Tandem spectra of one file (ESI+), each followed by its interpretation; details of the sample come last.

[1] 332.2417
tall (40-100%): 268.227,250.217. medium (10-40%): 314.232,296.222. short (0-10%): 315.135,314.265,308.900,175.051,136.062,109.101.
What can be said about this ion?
Ion formula C17H34NO5+; adduct and structure open. Confidence 0.90. Retention 3.7 min.
Annotated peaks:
- 250.217 = C16H28NO+
- 268.227 = C16H30NO2+
- 296.222 = C17H30NO3+
- 314.232 = C17H32NO4+

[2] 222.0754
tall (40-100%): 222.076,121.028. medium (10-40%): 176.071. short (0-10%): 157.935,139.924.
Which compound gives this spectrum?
C11H12NO4+; most likely C11H11NO4 as [M+H]+. No structure assigned. Class: Carboxylic acids and derivatives. Confidence 0.97. Retention 3.6 min.
Possible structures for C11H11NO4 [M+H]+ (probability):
- Vulnibactin 2, CC1OC(c2ccccc2O)=NC1C(=O)O: 0.39
- CC1(C(=O)O)COC(c2ccccc2O)=N1: 0.23
- none of these: 0.38
Annotated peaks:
- 121.028 = C7H5O2+
- 176.071 = C10H10NO2+
- 222.076 = C11H12NO4+ precursor

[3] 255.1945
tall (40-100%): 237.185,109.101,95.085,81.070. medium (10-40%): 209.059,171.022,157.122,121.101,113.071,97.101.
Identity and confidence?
Ion formula C15H27O3+; adduct and structure open. Confidence 0.96. Retention 3.9 min.
Annotated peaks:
- 81.070 = C6H9+
- 95.085 = C7H11+
- 97.101 = C7H13+
- 109.101 = C8H13+
- 121.101 = C9H13+
- 157.122 = C9H17O2+
- 237.185 = C15H25O2+

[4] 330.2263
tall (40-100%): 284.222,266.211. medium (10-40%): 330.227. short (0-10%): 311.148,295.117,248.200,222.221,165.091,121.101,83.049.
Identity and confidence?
C17H32NO5+; most likely C17H31NO5 as [M+H]+. No structure assigned. Confidence 0.96. Retention 3.8 min.
Possible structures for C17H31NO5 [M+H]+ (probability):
- 2-amino-4-dodecanoylpentanedioic acid, CCCCCCCCCCCC(=O)C(CC(N)C(=O)O)C(=O)O: 0.07
- 2-amino-2-dodecanoylpentanedioic acid, CCCCCCCCCCCC(=O)C(N)(CCC(=O)O)C(=O)O: 0.05
- NC(CCC(=O)CCCCCCCCCCCC(=O)O)C(=O)O (in silico): 0.03
- none of these: 0.85
Annotated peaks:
- 121.101 = C9H13+
- 165.091 = C10H13O2+
- 222.221 = C15H28N+
- 248.200 = C16H26NO+
- 266.211 = C16H28NO2+
- 284.222 = C16H30NO3+
- 330.227 = C17H32NO5+ precursor

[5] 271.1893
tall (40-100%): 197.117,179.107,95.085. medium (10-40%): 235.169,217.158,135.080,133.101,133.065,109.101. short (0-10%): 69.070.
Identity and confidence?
Ion formula C15H27O4+; adduct and structure open. Confidence 0.99. Retention 3.6 min.
Annotated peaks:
- 69.070 = C5H9+
- 95.085 = C7H11+
- 109.101 = C8H13+
- 133.065 = C9H9O+
- 133.101 = C10H13+
- 135.080 = C9H11O+
- 197.117 = C11H17O3+
- 217.158 = C15H21O+
- 235.169 = C15H23O2+

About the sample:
Sample origin: Hylobates lar
Instrument: Q Exactive
Study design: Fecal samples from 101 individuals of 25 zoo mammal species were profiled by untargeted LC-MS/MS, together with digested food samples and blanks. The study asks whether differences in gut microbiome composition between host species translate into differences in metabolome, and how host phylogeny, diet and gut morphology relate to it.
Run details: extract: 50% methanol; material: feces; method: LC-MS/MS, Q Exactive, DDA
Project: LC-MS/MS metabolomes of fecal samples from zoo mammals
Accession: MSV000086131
